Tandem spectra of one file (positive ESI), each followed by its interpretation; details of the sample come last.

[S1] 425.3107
> [411.259] 4
> [365.194] 6
> [266.249] 3
> [184.074] 3
> [117.091] 19 <C6H13O2+>
> [101.060] 13
> [89.060] 3 <C4H9O2+>
> [86.097] 5
> [81.071] 3
> [71.086] 3
> [69.071] 4
> [59.050] 100 <C3H7O+>
> [57.071] 5
> [57.034] 8 <C3H5O+>
Level 3: C21H44O8 | [M+H]+ | PPG (7) or isomer | CC(O)COC(C)COC(C)COC(C)COC(C)COC(C)COC(C)CO. Class: Organic oxygen compounds > Organooxygen compounds. tR 58.8 min.

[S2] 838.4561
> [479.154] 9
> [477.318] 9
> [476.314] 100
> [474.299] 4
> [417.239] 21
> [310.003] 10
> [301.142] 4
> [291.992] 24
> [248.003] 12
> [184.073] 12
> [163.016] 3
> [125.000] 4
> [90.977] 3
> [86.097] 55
Unassigned. tR 58.8 min.

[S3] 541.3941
> [368.775] 5
> [342.796] 6
> [117.091] 21 <C6H13O2+>
> [101.060] 22
> [90.977] 8
> [89.060] 7
> [71.086] 4
> [59.050] 100 <C3H7O+>
> [57.071] 5
> [57.034] 9 <C3H5O+>
[M+H]+ of C27H56O10. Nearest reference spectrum PPG (9), CC(O)COC(C)COC(C)COC(C)COC(C)COC(C)COC(C)COC(C)COC(C)CO; the fit is partial, so an isomer is as likely. (Organic oxygen compounds / Organooxygen compounds). tR 58.8 min.

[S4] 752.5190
> [693.441] 3
> [570.457] 7
> [569.454] 40
> [548.477] 4
> [547.472] 24
> [439.221] 4
> [237.222] 5 <C16H29O+>
> [184.073] 5
> [146.982] 100 <C2H5NaO4P+>
> [121.101] 4
> [86.097] 35 <C5H12N+>
> [83.086] 5 <C6H11+>
> [81.070] 5 <C6H9+>
> [71.086] 3
The ion is C40H76NNaO8P+. Class: Glycerophospholipids. Estimated probability 0.93. tR 58.8 min.

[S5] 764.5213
> [581.455] 97
> [559.475] 7 <C36H63O4+>
> [299.260] 9 <C18H35O3+>
> [285.937] 7
> [184.074] 50
> [146.982] 100 <C2H5NaO4P+>
> [95.086] 11 <C7H11+>
> [90.977] 12
> [86.097] 54 <C5H12N+>
> [81.070] 7 <C6H9+>
> [71.086] 9 <C5H11+>
> [69.071] 8 <C5H9+>
> [59.050] 8 <C3H7O+>
> [57.071] 12 <C4H9+>
Tentative composition C41H76NNaO8P+. tR 58.9 min.

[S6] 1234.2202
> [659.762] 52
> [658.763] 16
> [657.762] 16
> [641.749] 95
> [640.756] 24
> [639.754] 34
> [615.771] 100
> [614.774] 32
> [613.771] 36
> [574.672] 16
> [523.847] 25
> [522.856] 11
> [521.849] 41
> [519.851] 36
No annotation. tR 58.9 min.

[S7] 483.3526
> [360.785] 4
> [311.257] 11
> [175.133] 5 <C9H19O3+>
> [133.086] 5
> [117.091] 21 <C6H13O2+>
> [101.060] 22
> [95.086] 4
> [90.977] 6
> [89.060] 8
> [71.086] 5
> [67.055] 4
> [59.050] 100 <C3H7O+>
> [57.071] 5
> [57.034] 10 <C3H5O+>
[M+H]+ of C24H50O9. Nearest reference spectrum PPG (8), CC(O)COC(C)COC(C)COC(C)COC(C)COC(C)COC(C)COC(C)CO; the fit is partial, so an isomer is as likely. tR 58.9 min.

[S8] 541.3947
> [342.799] 3
> [274.952] 3
> [117.091] 17 <C6H13O2+>
> [115.075] 3 <C6H11O2+>
> [101.060] 21
> [90.977] 8
> [89.060] 12
> [59.050] 100 <C3H7O+>
> [57.034] 8 <C3H5O+>
Formula C27H56O10, ion [M+H]+. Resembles PPG (9) (CC(O)COC(C)COC(C)COC(C)COC(C)COC(C)COC(C)COC(C)COC(C)CO) but not peak for peak; possibly an isomer. tR 58.9 min.

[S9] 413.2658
> [413.266] 100 <C24H38NaO4+ precursor>
> [347.173] 9
> [302.144] 8
> [301.141] 72 <C16H22NaO4+ loss of C8H16>
> [189.016] 27 <C8H6NaO4+>
> [171.005] 16
> [109.101] 7 <C8H13+>
> [97.101] 6 <C7H13+>
> [95.086] 10 <C7H11+>
> [81.070] 7 <C6H9+>
> [71.086] 7 <C5H11+>
> [69.071] 10 <C5H9+>
> [59.050] 11 <C3H7O+>
> [57.071] 9 <C4H9+>
[M+Na]+ of C24H38O4: Dioctyl Phthalate, CCCCCCCCOC(=O)c1ccccc1C(=O)OCCCCCCCC, or an isomer much like it. Estimated probability 0.93. tR 59.0 min.
Possible structures for C24H38O4 [M+Na]+ (probability): Diisooctyl phthalate, CC(C)CCCCCOC(=O)c1ccccc1C(=O)OCCCCCC(C)C (0.30); Dioctyl Phthalate, CCCCCCCCOC(=O)c1ccccc1C(=O)OCCCCCCCC (0.22); something else (0.48)

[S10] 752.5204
> [570.459] 7
> [569.454] 36
> [548.477] 4
> [547.471] 21
> [439.222] 4 <C21H37NaO6P+>
> [184.074] 5
> [146.982] 100 <C2H5NaO4P+>
> [135.117] 5 <C10H15+>
> [121.101] 4 <C9H13+>
> [90.977] 4
> [86.097] 28 <C5H12N+>
> [83.086] 4
> [81.070] 5 <C6H9+>
> [69.071] 5 <C5H9+>
The ion is C40H76NNaO8P+. Class: Glycerophospholipids. Estimated probability 0.93. tR 59.0 min.

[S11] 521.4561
> [521.455] 33 <C33H61O4+ precursor>
> [135.117] 34 <C10H15+>
> [123.117] 32 <C9H15+>
> [121.101] 36 <C9H13+>
> [109.101] 52 <C8H13+>
> [97.102] 45 <C7H13+>
> [95.086] 100 <C7H11+>
> [85.102] 40 <C6H13+>
> [83.086] 49 <C6H11+>
> [81.070] 80 <C6H9+>
> [71.086] 64 <C5H11+>
> [69.071] 60 <C5H9+>
> [67.055] 46 <C5H7+>
> [57.071] 80 <C4H9+>
The ion is C33H61O4+. Class: Glycerolipids. Estimated probability 0.99. tR 59.1 min.

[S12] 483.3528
> [311.258] 12
> [117.091] 24 <C6H13O2+>
> [101.060] 20
> [97.102] 4
> [95.086] 6
> [90.977] 5
> [89.060] 8
> [85.102] 4
> [81.070] 5
> [71.086] 6
> [69.071] 6
> [59.050] 100 <C3H7O+>
> [57.071] 5
> [57.034] 8 <C3H5O+>
C24H50O9, [M+H]+: PPG (8) or an isomer (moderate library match). CC(O)COC(C)COC(C)COC(C)COC(C)COC(C)COC(C)COC(C)CO. tR 59.1 min.

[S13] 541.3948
> [368.774] 3
> [274.953] 7
> [117.091] 19 <C6H13O2+>
> [115.076] 5 <C6H11O2+>
> [101.060] 22
> [95.086] 5
> [90.977] 8
> [89.060] 9
> [59.050] 100 <C3H7O+>
> [57.034] 10 <C3H5O+>
C27H56O10, [M+H]+: PPG (9) or an isomer (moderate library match). C(OC(C)COC(C)COC(C)COC(C)COC(C)CO)C(C)OCC(C)OCC(C)OCC(C)O. tR 59.1 min.

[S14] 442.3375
> [175.133] 7 <C9H19O3+>
> [139.016] 6
> [117.091] 37 <C6H13O2+>
> [115.075] 4
> [90.977] 18
> [81.071] 7 <C6H9+>
> [71.086] 4 <C5H11+>
> [69.071] 4
> [59.050] 100 <C3H7O+>
> [57.071] 5 <C4H9+>
> [57.034] 7 <C3H5O+>
[M+NH4]+ of C21H44O8: PPG (7), CC(O)COC(C)COC(C)COC(C)COC(C)COC(C)COC(C)CO, or an isomer much like it. Class: Organooxygen compounds. Estimated probability 0.92. tR 59.2 min.
Possible structures for C21H44O8 [M+NH4]+ (probability): PPG (7), CC(O)COC(C)COC(C)COC(C)COC(C)COC(C)COC(C)CO (0.34); CC(O)COCC(C)OCC(C)OCC(C)OCC(C)OCC(C)OCC(C)O (0.06); something else (0.60)

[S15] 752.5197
> [570.460] 6
> [569.454] 41
> [548.475] 4
> [547.472] 21
> [439.221] 5
> [184.074] 5
> [146.982] 100 <C2H5NaO4P+>
> [90.977] 5
> [86.097] 27 <C5H12N+>
> [81.070] 5 <C6H9+>
The ion is C40H76NNaO8P+. Class: Glycerophospholipids. Estimated probability 0.93. tR 59.2 min.

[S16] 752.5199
> [570.455] 6
> [569.453] 35
> [547.471] 24
> [439.224] 5 <C21H37NaO6P+>
> [184.074] 6
> [146.982] 100 <C2H5NaO4P+>
> [95.086] 4 <C7H11+>
> [86.097] 29 <C5H12N+>
> [81.071] 5 <C6H9+>
The ion is C40H76NNaO8P+. Class: Glycerophospholipids. Estimated probability 0.93. tR 59.3 min.

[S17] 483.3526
> [311.258] 14
> [133.086] 4
> [117.091] 21 <C6H13O2+>
> [115.076] 4 <C6H11O2+>
> [101.060] 20
> [95.086] 5
> [90.977] 5
> [89.060] 7
> [81.071] 6
> [71.086] 5
> [69.071] 4
> [59.050] 100 <C3H7O+>
> [57.071] 5
> [57.034] 8 <C3H5O+>
[M+H]+ of C24H50O9. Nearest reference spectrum PPG (8), O(CC(C)OCC(C)OCC(C)OCC(C)OCC(C)OCC(C)OCC(C)O)C(C)CO; the fit is partial, so an isomer is as likely. tR 59.3 min.

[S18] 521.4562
> [521.455] 34 <C33H61O4+ precursor>
> [135.117] 33 <C10H15+>
> [123.117] 33 <C9H15+>
> [121.101] 35 <C9H13+>
> [109.101] 55 <C8H13+>
> [97.102] 47 <C7H13+>
> [95.086] 100 <C7H11+>
> [85.102] 43 <C6H13+>
> [83.086] 56 <C6H11+>
> [81.070] 79 <C6H9+>
> [71.086] 70 <C5H11+>
> [69.071] 71 <C5H9+>
> [67.055] 48 <C5H7+>
> [57.071] 80 <C4H9+>
The ion is C33H61O4+. Class: Glycerolipids. Estimated probability 0.99. tR 59.3 min.

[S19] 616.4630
> [567.782] 4
> [435.868] 3
> [364.782] 3
> [362.783] 4
> [301.143] 4
> [151.899] 3
> [117.091] 22 <C6H13O2+>
> [99.081] 3
> [90.977] 15
> [89.060] 12 <C4H9O2+>
> [71.086] 5 <C5H11+>
> [59.050] 100 <C3H7O+>
> [57.071] 5 <C4H9+>
> [57.034] 11 <C3H5O+>
[M+NH4]+ of C30H62O11: PPG (10), CC(O)COC(C)COC(C)COC(C)COC(C)COC(C)COC(C)COC(C)COC(C)COC(C)CO, or an isomer much like it. Class: Organooxygen compounds. Estimated probability 0.91. tR 59.3 min.
Possible structures for C30H62O11 [M+NH4]+ (probability): PPG (10), CC(O)COC(C)COC(C)COC(C)COC(C)COC(C)COC(C)COC(C)COC(C)COC(C)CO (0.29); something else (0.71)

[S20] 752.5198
> [570.456] 6
> [569.454] 39
> [547.470] 20 <C33H64NaO4+>
> [439.221] 5
> [184.074] 8
> [146.982] 100 <C2H5NaO4P+>
> [135.117] 3
> [90.977] 6
> [86.097] 33 <C5H12N+>
> [81.070] 4 <C6H9+>
The ion is C40H76NNaO8P+. Class: Glycerophospholipids. Estimated probability 0.93. tR 59.4 min.

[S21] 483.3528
> [311.258] 16
> [133.086] 5
> [117.091] 26 <C6H13O2+>
> [115.076] 5 <C6H11O2+>
> [101.060] 22
> [95.086] 4
> [90.977] 5
> [89.060] 10
> [81.071] 4
> [71.086] 5
> [69.071] 5
> [59.050] 100 <C3H7O+>
> [57.071] 6
> [57.034] 9 <C3H5O+>
Tentative: PPG (8) (C24H50O9, [M+H]+), CC(O)COC(C)COC(C)COC(C)COC(C)COC(C)COC(C)COC(C)CO, or a close isomer. (Organic oxygen compounds / Organooxygen compounds). tR 59.4 min.

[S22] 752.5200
> [570.455] 8
> [569.454] 41
> [548.474] 4
> [547.471] 19 <C33H64NaO4+>
> [439.223] 4 <C21H37NaO6P+>
> [184.073] 6
> [146.982] 100 <C2H5NaO4P+>
> [90.977] 5
> [86.097] 28 <C5H12N+>
> [83.086] 4
The ion is C40H76NNaO8P+. Class: Glycerophospholipids. Estimated probability 0.93. tR 59.5 min.

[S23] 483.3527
> [311.258] 17
> [133.086] 4
> [117.091] 22 <C6H13O2+>
> [101.060] 17
> [95.086] 7
> [90.977] 7
> [89.060] 8
> [83.086] 6
> [81.070] 6
> [71.086] 5
> [69.070] 4
> [59.050] 100 <C3H7O+>
> [57.071] 6
> [57.034] 11 <C3H5O+>
C24H50O9, [M+H]+: PPG (8) or an isomer (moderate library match). CC(O)COC(C)COC(C)COC(C)COC(C)COC(C)COC(C)COC(C)CO. tR 59.5 min.

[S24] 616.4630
> [552.892] 3
> [435.870] 4
> [419.981] 3
> [117.091] 25 <C6H13O2+>
> [115.075] 5 <C6H11O2+>
> [90.977] 14
> [89.060] 14 <C4H9O2+>
> [81.070] 3
> [71.086] 4
> [59.050] 100 <C3H7O+>
> [57.071] 4
> [57.034] 10 <C3H5O+>
[M+NH4]+ of C30H62O11: PPG (10), CC(O)COC(C)COC(C)COC(C)COC(C)COC(C)COC(C)COC(C)COC(C)COC(C)CO, or an isomer much like it. Class: Organooxygen compounds. Estimated probability 0.95. tR 59.6 min.
Possible structures for C30H62O11 [M+NH4]+ (probability): PPG (10), CC(O)COC(C)COC(C)COC(C)COC(C)COC(C)COC(C)COC(C)COC(C)COC(C)CO (0.39); CC(O)COC(C)COC(C)COC(C)COC(C)COCC(C)OCC(C)OCC(C)OCC(C)OCC(C)O (0.06); something else (0.55)

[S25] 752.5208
> [570.457] 9
> [569.453] 39
> [547.473] 23
> [184.074] 8
> [146.982] 100 <C2H5NaO4P+>
> [121.102] 6 <C9H13+>
> [86.097] 32 <C5H12N+>
> [81.071] 5 <C6H9+>
The ion is C40H76NNaO8P+. Class: Glycerophospholipids. Estimated probability 0.93. tR 59.6 min.

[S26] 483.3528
> [311.259] 11
> [133.086] 5
> [117.091] 21 <C6H13O2+>
> [101.060] 19
> [95.086] 4
> [90.977] 4
> [89.060] 9
> [81.070] 5
> [71.086] 5
> [69.070] 4
> [59.050] 100 <C3H7O+>
> [57.071] 6
> [57.034] 9 <C3H5O+>
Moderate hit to PPG (8), CC(O)COC(C)COC(C)COC(C)COC(C)COC(C)COC(C)COC(C)CO; C24H50O9 as [M+H]+. The formula is firmer than the structure. tR 59.7 min.

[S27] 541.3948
> [368.776] 4
> [274.953] 7
> [117.091] 19 <C6H13O2+>
> [115.076] 6 <C6H11O2+>
> [101.060] 21
> [90.977] 10
> [89.060] 10
> [85.102] 3
> [71.086] 4
> [59.050] 100 <C3H7O+>
> [57.071] 3
> [57.034] 12 <C3H5O+>
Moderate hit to PPG (9), CC(O)COC(C)COC(C)COC(C)COC(C)COC(C)COC(C)COC(C)COC(C)CO; C27H56O10 as [M+H]+. The formula is firmer than the structure. Compound class: Organic oxygen compounds / Organooxygen compounds. tR 59.7 min.

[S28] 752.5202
> [570.457] 5
> [569.454] 41
> [548.475] 3
> [547.472] 22
> [473.146] 5
> [184.073] 8
> [146.982] 100 <C2H5NaO4P+>
> [95.086] 8 <C7H11+>
> [86.097] 27 <C5H12N+>
> [81.070] 5 <C6H9+>
The ion is C40H76NNaO8P+. Class: Glycerophospholipids. Estimated probability 0.93. tR 59.8 min.

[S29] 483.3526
> [311.258] 13
> [117.091] 22 <C6H13O2+>
> [101.060] 20
> [95.086] 6
> [90.977] 6
> [89.060] 8
> [85.102] 4
> [83.086] 4
> [81.070] 5
> [71.086] 5
> [69.071] 6
> [59.050] 100 <C3H7O+>
> [57.071] 7
> [57.034] 9 <C3H5O+>
Level 3: C24H50O9 | [M+H]+ | PPG (8) or isomer | CC(O)COC(C)COC(C)COC(C)COC(C)COC(C)COC(C)COC(C)CO. tR 59.8 min.

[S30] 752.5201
> [693.446] 3
> [570.456] 8
> [569.455] 38
> [547.472] 24
> [473.144] 4
> [439.222] 4 <C21H37NaO6P+>
> [237.222] 3
> [184.073] 7
> [146.982] 100 <C2H5NaO4P+>
> [95.086] 9 <C7H11+>
> [90.977] 7
> [86.097] 39 <C5H12N+>
> [81.070] 4
> [69.071] 3
The ion is C40H76NNaO8P+. Estimated probability 0.93. tR 59.9 min.

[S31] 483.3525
> [311.258] 16
> [133.086] 5
> [117.091] 22 <C6H13O2+>
> [101.060] 23
> [95.086] 6
> [90.977] 5
> [89.060] 6
> [81.070] 5
> [71.086] 5
> [69.071] 5
> [67.055] 5
> [59.050] 100 <C3H7O+>
> [57.071] 7
> [57.034] 9 <C3H5O+>
Formula C24H50O9, ion [M+H]+. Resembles PPG (8) (CC(O)COC(C)COC(C)COC(C)COC(C)COC(C)COC(C)COC(C)CO) but not peak for peak; possibly an isomer. Compound class: Organic oxygen compounds > Organooxygen compounds. tR 59.9 min.

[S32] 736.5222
> [677.448] 33
> [553.459] 57
> [531.477] 28
> [413.205] 7
> [184.074] 13
> [146.982] 100 <C2H5NaO4P+>
> [109.102] 8 <C8H13+>
> [90.977] 25
> [86.097] 71 <C5H12N+>
> [85.102] 37 <C6H13+>
> [71.086] 60 <C5H11+>
> [59.050] 8 <C3H7O+>
> [57.071] 40 <C4H9+>
> [57.034] 34 <C3H5O+>
Ion C40H76NNaO7P+, likely [M+Na]+ of C40H76NO7P; structure open. Estimated probability 0.93. tR 60.0 min.

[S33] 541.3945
> [522.514] 6
> [274.952] 3
> [117.091] 16 <C6H13O2+>
> [101.060] 21
> [90.977] 8
> [89.060] 7
> [59.050] 100 <C3H7O+>
> [57.071] 6
> [57.034] 8 <C3H5O+>
Tentative: PPG (9) (C27H56O10, [M+H]+), O(CC(C)OCC(C)OCC(C)OCC(C)O)C(C)COC(C)COC(C)COC(C)COC(C)CO, or a close isomer. tR 60.0 min.

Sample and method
Species: Bathymodiolus azoricus
MS platform: Q Exactive
Preparation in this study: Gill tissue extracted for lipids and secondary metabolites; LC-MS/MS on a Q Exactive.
Sample metadata: material: gill tissue
Data set: Bathymodiolus comp
